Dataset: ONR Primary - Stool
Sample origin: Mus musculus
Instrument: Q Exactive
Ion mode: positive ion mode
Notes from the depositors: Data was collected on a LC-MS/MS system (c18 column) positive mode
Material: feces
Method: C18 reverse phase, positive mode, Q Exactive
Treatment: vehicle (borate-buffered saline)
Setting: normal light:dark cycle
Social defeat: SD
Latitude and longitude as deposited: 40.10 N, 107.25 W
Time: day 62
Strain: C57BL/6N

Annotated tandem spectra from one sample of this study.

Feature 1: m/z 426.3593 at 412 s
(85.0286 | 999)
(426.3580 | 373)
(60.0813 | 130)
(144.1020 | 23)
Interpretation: The ion is C25H48NO4+. Class: Fatty Acyls.
Annotated peaks: 426.3580 = precursor | 85.0286 = C4H5O2+ | 60.0813 = C3H10N+

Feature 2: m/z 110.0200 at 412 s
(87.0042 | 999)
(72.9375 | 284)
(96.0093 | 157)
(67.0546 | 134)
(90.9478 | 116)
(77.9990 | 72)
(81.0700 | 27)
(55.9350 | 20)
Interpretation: No confident match or formula.

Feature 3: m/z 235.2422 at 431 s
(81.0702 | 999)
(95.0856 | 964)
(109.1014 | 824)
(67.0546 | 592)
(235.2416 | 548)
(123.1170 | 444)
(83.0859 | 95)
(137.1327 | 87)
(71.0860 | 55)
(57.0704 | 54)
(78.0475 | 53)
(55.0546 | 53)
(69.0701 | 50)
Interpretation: The ion is C17H31+.
Chance of each structure: heptadeca-8,10-dien-7-ol, CCCCCCC=CC=CC(O)CCCCCC as [M+H-H2O]+, p=0.08 | heptadeca-9,11-dien-8-ol, CCCCCC=CC=CC(O)CCCCCCC as [M+H-H2O]+, p=0.08 | heptadeca-7,9-dien-6-ol, CCCCCCCC=CC=CC(O)CCCCC as [M+H-H2O]+, p=0.08 | 3Z,6Z,9Z-Heptadecatriene, CCC=CCC=CCC=CCCCCCCC as [M+H]+, p=0.08 | other, p=0.68
Annotated peaks: 235.2416 = precursor | 137.1327 = C10H17+ (loss of C7H14) | 123.1170 = C9H15+ (loss of C8H16) | 109.1014 = C8H13+ (loss of C9H18) | 95.0856 = C7H11+ (loss of C10H20) | 83.0859 = C6H11+ (loss of C11H20) | 81.0702 = C6H9+ (loss of C11H22) | 71.0860 = C5H11+ (loss of C12H20) | 69.0701 = C5H9+ (loss of C12H22) | 67.0546 = C5H7+ (loss of C12H24) | 57.0704 = C4H9+ (loss of C13H22) | 55.0546 = C4H7+ (loss of C13H24)

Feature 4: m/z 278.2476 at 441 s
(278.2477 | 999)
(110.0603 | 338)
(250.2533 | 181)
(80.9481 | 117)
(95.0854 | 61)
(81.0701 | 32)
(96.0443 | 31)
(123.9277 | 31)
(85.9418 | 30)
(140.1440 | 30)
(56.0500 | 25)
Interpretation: The ion is C18H32NO+.
Chance of each structure for C18H31NO [M+H]+: 5-tridecyl-1H-pyrrole-2-carbaldehyde, CCCCCCCCCCCCCc1ccc(C=O)[nH]1, p=0.22 | other, p=0.78
Annotated peaks: 278.2477 = precursor | 250.2533 = C17H32N+ (loss of CO) | 140.1440 = C9H18N+ (loss of C9H14O) | 110.0603 = C6H8NO+ (loss of C12H24) | 96.0443 = C5H6NO+ (loss of C13H26) | 95.0854 = C7H11+ (loss of C11H21NO) | 81.0701 = C6H9+ (loss of C12H23NO) | 56.0500 = C3H6N+

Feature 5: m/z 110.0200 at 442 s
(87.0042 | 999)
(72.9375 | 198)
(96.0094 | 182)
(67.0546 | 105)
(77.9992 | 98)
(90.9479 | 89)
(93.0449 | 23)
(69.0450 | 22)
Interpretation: No confident match or formula.

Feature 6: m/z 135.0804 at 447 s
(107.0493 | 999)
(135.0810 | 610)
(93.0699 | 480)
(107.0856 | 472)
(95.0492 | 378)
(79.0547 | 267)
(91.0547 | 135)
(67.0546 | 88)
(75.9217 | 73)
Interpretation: Unknown.

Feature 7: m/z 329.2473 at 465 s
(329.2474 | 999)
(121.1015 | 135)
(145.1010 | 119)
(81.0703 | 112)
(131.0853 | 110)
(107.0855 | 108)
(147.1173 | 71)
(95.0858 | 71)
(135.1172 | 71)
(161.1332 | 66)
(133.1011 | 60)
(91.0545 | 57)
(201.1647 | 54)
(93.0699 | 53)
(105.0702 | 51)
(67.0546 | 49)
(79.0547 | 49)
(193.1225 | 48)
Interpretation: The ion is C22H33O2+.
Annotated peaks: 329.2474 = precursor | 201.1647 = C15H21+ (loss of C7H12O2) | 193.1225 = C12H17O2+ (loss of C10H16) | 161.1332 = C12H17+ (loss of C10H16O2) | 147.1173 = C11H15+ (loss of C11H18O2) | 145.1010 = C11H13+ (loss of C11H20O2) | 135.1172 = C10H15+ (loss of C12H18O2) | 133.1011 = C10H13+ (loss of C12H20O2) | 131.0853 = C10H11+ (loss of C12H22O2) | 121.1015 = C9H13+ | 107.0855 = C8H11+ | 105.0702 = C8H9+ | 95.0858 = C7H11+ | 93.0699 = C7H9+ | 91.0545 = C7H7+ | 81.0703 = C6H9+ | 79.0547 = C6H7+ | 67.0546 = C5H7+

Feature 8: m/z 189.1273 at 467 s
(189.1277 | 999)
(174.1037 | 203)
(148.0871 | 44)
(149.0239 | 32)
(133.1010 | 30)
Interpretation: The ion is C13H17O+.
Chance of each structure: COC(=O)Cc1ccc(C(C)(C)C)cc1 as [M+H-H2O]+, p=0.06 | 4-methyl-3,5-bis(prop-2-enyl)phenol, C=CCc1cc(O)cc(CC=C)c1C as [M+H]+, p=0.03 | 3,4,5,6,7-pentamethyl-1-benzofuran, Cc1c(C)c(C)c2c(C)coc2c1C as [M+H]+, p=0.03 | other, p=0.88
Annotated peaks: 189.1277 = precursor | 174.1037 = C12H14O+• | 133.1010 = C10H13+ (loss of C3H4O)

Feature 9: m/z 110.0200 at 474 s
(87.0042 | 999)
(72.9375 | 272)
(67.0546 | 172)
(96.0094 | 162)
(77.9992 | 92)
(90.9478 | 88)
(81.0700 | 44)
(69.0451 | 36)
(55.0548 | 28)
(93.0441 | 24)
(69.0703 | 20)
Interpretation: Unassigned.

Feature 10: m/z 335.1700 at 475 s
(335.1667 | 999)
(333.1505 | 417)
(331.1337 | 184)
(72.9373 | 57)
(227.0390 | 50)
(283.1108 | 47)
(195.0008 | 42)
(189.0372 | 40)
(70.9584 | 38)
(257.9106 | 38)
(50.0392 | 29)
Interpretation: No annotation.

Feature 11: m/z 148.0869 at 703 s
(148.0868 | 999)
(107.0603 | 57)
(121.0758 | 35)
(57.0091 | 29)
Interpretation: The ion is C8H10N3+. Possibly formed in the source.
Annotated peaks: 148.0868 = precursor | 121.0758 = C7H9N2+ (loss of HCN) | 107.0603 = C6H7N2+ (loss of C2H3N)

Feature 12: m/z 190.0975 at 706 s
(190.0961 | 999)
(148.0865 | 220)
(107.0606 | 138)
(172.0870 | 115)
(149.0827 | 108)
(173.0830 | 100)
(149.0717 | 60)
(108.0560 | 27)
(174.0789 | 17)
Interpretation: Not annotated.

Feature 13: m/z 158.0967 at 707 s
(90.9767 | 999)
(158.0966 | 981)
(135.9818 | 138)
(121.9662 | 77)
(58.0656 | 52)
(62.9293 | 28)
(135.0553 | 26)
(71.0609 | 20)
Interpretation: No annotation.

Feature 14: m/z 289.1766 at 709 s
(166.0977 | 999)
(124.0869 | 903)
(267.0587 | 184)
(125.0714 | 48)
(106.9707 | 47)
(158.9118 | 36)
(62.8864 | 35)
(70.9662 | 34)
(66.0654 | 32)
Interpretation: C14H21N6O+; most likely C14H20N6O as [M+H]+. No structure assigned.
Annotated peaks: 166.0977 = C8H12N3O+ (loss of C6H9N3) | 125.0714 = C6H9N2O+ (loss of C8H12N4) | 124.0869 = C6H10N3+ (loss of C8H11N3O)

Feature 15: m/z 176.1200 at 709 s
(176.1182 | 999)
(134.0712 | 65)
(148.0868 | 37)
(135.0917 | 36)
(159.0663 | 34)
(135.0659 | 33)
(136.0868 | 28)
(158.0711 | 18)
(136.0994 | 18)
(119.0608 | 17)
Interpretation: The ion is C10H14N3+.
Annotated peaks: 176.1182 = precursor | 148.0868 = C8H10N3+ (loss of C2H4) | 136.0994 = C8H12N2+• | 136.0868 = C7H10N3+ (loss of C3H4) | 135.0917 = C8H11N2+ (loss of C2H3N) | 134.0712 = C7H8N3+ (loss of C3H6) | 119.0608 = C7H7N2+ (loss of C3H7N)

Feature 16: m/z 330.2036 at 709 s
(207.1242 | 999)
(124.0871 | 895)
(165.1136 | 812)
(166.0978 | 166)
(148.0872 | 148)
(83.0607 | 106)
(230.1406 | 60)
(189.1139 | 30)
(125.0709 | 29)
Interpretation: The ion is C16H24N7O+. Another ion of the same compound would help confirm this.
Annotated peaks: 230.1406 = C12H16N5+ (loss of C4H8N2O) | 207.1242 = C10H15N4O+ (loss of C6H9N3) | 166.0978 = C8H12N3O+ (loss of C8H12N4) | 165.1136 = C8H13N4+ (loss of C8H11N3O) | 148.0872 = C8H10N3+ (loss of C8H14N4O) | 124.0871 = C6H10N3+ | 83.0607 = C4H7N2+

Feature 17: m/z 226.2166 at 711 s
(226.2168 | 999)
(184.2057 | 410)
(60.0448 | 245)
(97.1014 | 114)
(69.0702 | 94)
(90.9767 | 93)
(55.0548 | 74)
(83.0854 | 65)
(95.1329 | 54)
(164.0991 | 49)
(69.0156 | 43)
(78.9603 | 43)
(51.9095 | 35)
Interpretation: The ion is C14H28NO+.
Annotated peaks: 226.2168 = precursor | 184.2057 = C12H26N+ (loss of C2H2O) | 97.1014 = C7H13+ (loss of C7H15NO) | 83.0854 = C6H11+ (loss of C8H17NO) | 69.0702 = C5H9+ (loss of C9H19NO) | 60.0448 = C2H6NO+ (loss of C12H22) | 55.0548 = C4H7+ (loss of C10H21NO)
